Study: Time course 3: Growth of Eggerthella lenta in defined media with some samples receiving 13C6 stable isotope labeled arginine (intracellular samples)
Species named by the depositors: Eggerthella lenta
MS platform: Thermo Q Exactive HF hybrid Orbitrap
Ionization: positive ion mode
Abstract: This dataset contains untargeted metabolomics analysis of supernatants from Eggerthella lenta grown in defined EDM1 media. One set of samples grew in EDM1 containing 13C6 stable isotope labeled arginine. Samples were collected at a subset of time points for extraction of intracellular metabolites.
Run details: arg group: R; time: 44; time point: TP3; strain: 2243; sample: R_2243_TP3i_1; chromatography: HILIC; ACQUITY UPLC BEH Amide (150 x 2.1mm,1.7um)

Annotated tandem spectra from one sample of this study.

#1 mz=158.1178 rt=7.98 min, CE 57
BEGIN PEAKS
(95.0493,999) [C6H7O+ (loss of C2H9NO)]
(53.0389,701) [C4H5+]
(141.0007,435)
(105.0449,370)
(77.0387,190) [C6H5+ (loss of C2H11NO2)]
(51.0233,109) [C4H3+]
(81.0336,73) [C5H5O+ (loss of C3H11NO)]
(50.0154,61)
(55.0182,38)
(79.9802,33)
(96.0526,26)
END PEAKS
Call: Composition C8H16NO2+; not identified further.

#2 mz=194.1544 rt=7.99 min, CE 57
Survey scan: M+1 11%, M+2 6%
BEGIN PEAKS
(194.1543,999) [precursor]
(67.0544,45) [C5H7+]
(70.0654,41) [C4H8N+]
(81.0700,32) [C6H9+]
(79.0543,28) [C6H7+]
(98.0603,22) [C5H8NO+ (loss of C7H12)]
(84.0810,21) [C5H10N+]
(91.0545,18) [C7H7+]
(135.0444,17)
(84.0444,17) [C4H6NO+]
(93.0701,17) [C7H9+]
(55.0545,17) [C4H7+]
(95.0859,16) [C7H11+ (loss of C5H9NO)]
(55.0182,14) [C3H3O+]
END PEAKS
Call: C12H20NO+; most likely C12H19NO as [M+H]+. No structure assigned.
Structure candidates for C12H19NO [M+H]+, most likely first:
- 0.15 1-azatricyclo[7.3.1.05,13]tridecan-2-one, O=C1CCC2CCCC3CCCN1C32
- 0.06 4-methyl-9-azatricyclo[7.3.0.03,5]dodecan-8-one, CC1C2CCC(=O)N3CCCC3CC12
- 0.05 C=CCC1CCCC(=O)N2CCCC12
- 0.74 something else

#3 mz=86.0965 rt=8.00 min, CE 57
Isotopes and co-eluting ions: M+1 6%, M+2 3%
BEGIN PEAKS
(86.0966,999) [precursor]
(69.0701,316) [C5H9+ (loss of NH3)]
(57.0576,156)
(69.0338,75)
(58.0656,61) [C3H8N+ (loss of C2H4)]
(56.0498,56) [C3H6N+ (loss of C2H6)]
(53.0026,49)
(70.0655,41) [C4H8N+ (loss of CH4)]
END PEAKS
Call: Composition C5H12N+; not identified further.

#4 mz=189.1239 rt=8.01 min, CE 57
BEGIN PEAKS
(70.0654,999) [C4H8N+]
(84.0810,800) [C5H10N+]
(126.0916,496) [C7H12NO+ (loss of CH5NO2)]
(130.0866,312) [C6H12NO2+ (loss of C2H5NO)]
(60.0559,264)
(172.1083,84)
(56.0499,79) [C3H6N+]
(143.1184,43) [C7H15N2O+ (loss of CH2O2)]
(82.1169,34)
(174.9424,32)
(104.8968,30)
(78.0422,30)
END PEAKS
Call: C8H17N2O3+; most likely C8H16N2O3 as [M+H]+. No structure assigned. Likely class: Carboxylic acids and derivatives.
Structure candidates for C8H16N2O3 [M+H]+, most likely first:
- 0.44 N-alpha-acetyllysine, CC(=O)NC(CCCCN)C(=O)O
- 0.56 something else

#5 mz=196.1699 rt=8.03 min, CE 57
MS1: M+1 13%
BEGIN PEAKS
(196.1699,999) [precursor]
(55.0546,62) [C4H7+]
(67.0545,59) [C5H7+]
(81.0701,54) [C6H9+]
(95.0857,47) [C7H11+]
(84.0445,40) [C4H6NO+]
(69.0700,26) [C5H9+]
(79.0544,25) [C6H7+]
(83.0855,15) [C6H11+]
(70.0653,14) [C4H8N+]
(93.0701,13) [C7H9+]
(91.0546,13) [C7H7+]
(56.0498,13) [C3H6N+]
(84.0809,11) [C5H10N+]
END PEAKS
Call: C12H22NO+; most likely C12H21NO as [M+H]+. No structure assigned.
Structure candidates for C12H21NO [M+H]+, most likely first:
- 0.16 5-[(E)-oct-1-enyl]pyrrolidin-2-one, CCCCCCC=CC1CCC(=O)N1
- 0.84 something else

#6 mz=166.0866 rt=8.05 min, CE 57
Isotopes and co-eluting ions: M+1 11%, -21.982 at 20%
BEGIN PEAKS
(120.0810,999) [C8H10N+ (loss of CH2O2)]
(103.0544,261) [C8H7+ (loss of CH5NO2)]
(91.0543,40) [C7H7+ (loss of C2H5NO2)]
(95.0493,33) [C6H7O+ (loss of C3H5NO)]
(79.0543,33) [C6H7+ (loss of C3H5NO2)]
(93.0701,27) [C7H9+ (loss of C2H3NO2)]
(166.0851,26) [precursor]
(53.0389,23) [C4H5+]
(131.0491,22)
END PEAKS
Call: [M+H]+ of Phenylalanine (C9H11NO2); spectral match. NC(Cc1ccccc1)C(=O)O. Belongs to Carboxylic acids and derivatives.

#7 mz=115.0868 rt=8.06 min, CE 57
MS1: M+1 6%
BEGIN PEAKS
(70.0653,999) [C4H8N+ (loss of CH3NO)]
(115.0866,91) [precursor]
(97.0762,38)
(72.0807,23)
END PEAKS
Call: Composition C5H11N2O+; not identified further. Likely class: Carboxylic acids and derivatives.
Structure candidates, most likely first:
- 0.34 3-aminopiperidin-2-one, NC1CCCNC1=O as [M+H]+
- 0.28 Ornithine, NCCCC(N)C(=O)O as [M+H-H2O]+
- 0.07 prolinamide, NC(=O)C1CCCN1 as [M+H]+
- 0.31 something else

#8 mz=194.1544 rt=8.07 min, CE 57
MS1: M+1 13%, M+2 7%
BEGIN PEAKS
(194.1543,999) [precursor]
(70.0653,42) [C4H8N+]
(67.0545,39) [C5H7+]
(81.0700,35) [C6H9+]
(79.0544,30) [C6H7+]
(98.0602,25) [C5H8NO+ (loss of C7H12)]
(84.0809,22) [C5H10N+]
(93.0699,21) [C7H9+]
(84.0446,18) [C4H6NO+]
(135.0441,17)
(95.0855,16) [C7H11+ (loss of C5H9NO)]
(55.0546,15) [C4H7+]
(91.0544,15) [C7H7+]
(55.0182,13) [C3H3O+]
END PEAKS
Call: C12H20NO+; most likely C12H19NO as [M+H]+. No structure assigned.
Structure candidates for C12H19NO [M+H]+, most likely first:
- 0.15 1-azatricyclo[7.3.1.05,13]tridecan-2-one, O=C1CCC2CCCC3CCCN1C32
- 0.06 4-methyl-9-azatricyclo[7.3.0.03,5]dodecan-8-one, CC1C2CCC(=O)N3CCCC3CC12
- 0.05 C=CCC1CCCC(=O)N2CCCC12
- 0.74 something else

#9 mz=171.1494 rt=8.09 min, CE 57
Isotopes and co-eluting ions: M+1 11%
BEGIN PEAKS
(72.0446,999) [C3H6NO+ (loss of C6H13N)]
(171.1495,878) [precursor]
(89.0711,759) [C3H9N2O+ (loss of C6H10)]
(55.0545,298) [C4H7+]
(154.0763,296)
(83.0857,213) [C6H11+ (loss of C3H8N2O)]
(136.0665,78)
(141.1028,68) [C7H13N2O+ (loss of C2H6)]
(134.0603,49)
(100.1119,30)
(61.9736,30)
(81.9103,28)
END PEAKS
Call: C9H19N2O+; most likely C9H18N2O as [M+H]+. No structure assigned.
Structure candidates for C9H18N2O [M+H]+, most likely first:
- 0.27 3-Cyclohexyl-1,1-dimethylurea, CN(C)C(=O)NC1CCCCC1
- 0.73 something else

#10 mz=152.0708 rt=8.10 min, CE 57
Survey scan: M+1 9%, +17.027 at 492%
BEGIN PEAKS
(134.0603,999) [C8H8NO+ (loss of H2O)]
(152.0708,286) [precursor]
(124.0760,92) [C7H10NO+ (loss of CO)]
(95.0493,75) [C6H7O+ (loss of C2H3NO)]
(80.0496,73) [C5H6N+ (loss of C3H4O2)]
(79.0544,72) [C6H7+ (loss of C2H3NO2)]
(106.0653,69) [C7H8N+ (loss of CH2O2)]
(53.0389,64) [C4H5+ (loss of C4H5NO2)]
(81.0575,57)
(94.0653,45) [C6H8N+ (loss of C2H2O2)]
(65.0389,38)
(96.0809,32)
(58.0654,26)
(105.0449,25)
END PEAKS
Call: Composition C8H10NO2+; not identified further.

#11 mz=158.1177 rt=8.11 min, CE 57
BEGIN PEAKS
(95.0493,999) [C6H7O+ (loss of C2H9NO)]
(53.0389,690) [C4H5+]
(141.0007,438)
(105.0449,374)
(77.0387,177) [C6H5+ (loss of C2H11NO2)]
(51.0233,97) [C4H3+]
(81.0336,81) [C5H5O+ (loss of C3H11NO)]
(50.0155,55)
(55.0182,38)
(79.9802,29)
(96.0527,24)
(118.0655,22)
END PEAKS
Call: Composition C8H16NO2+; not identified further.

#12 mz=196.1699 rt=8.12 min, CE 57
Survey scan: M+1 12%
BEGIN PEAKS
(196.1698,999) [precursor]
(67.0544,57) [C5H7+]
(55.0545,55) [C4H7+]
(81.0700,53) [C6H9+]
(95.0856,49) [C7H11+]
(84.0445,44) [C4H6NO+]
(69.0700,23) [C5H9+]
(79.0543,22) [C6H7+]
(91.0546,16) [C7H7+]
(83.0858,15) [C6H11+]
(93.0699,13) [C7H9+]
(84.0807,11) [C5H10N+]
(70.0651,11) [C4H8N+]
(56.0497,9) [C3H6N+]
END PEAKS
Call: C12H22NO+; most likely C12H21NO as [M+H]+. No structure assigned.
Structure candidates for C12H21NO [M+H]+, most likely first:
- 0.16 5-[(E)-oct-1-enyl]pyrrolidin-2-one, CCCCCCC=CC1CCC(=O)N1
- 0.84 something else
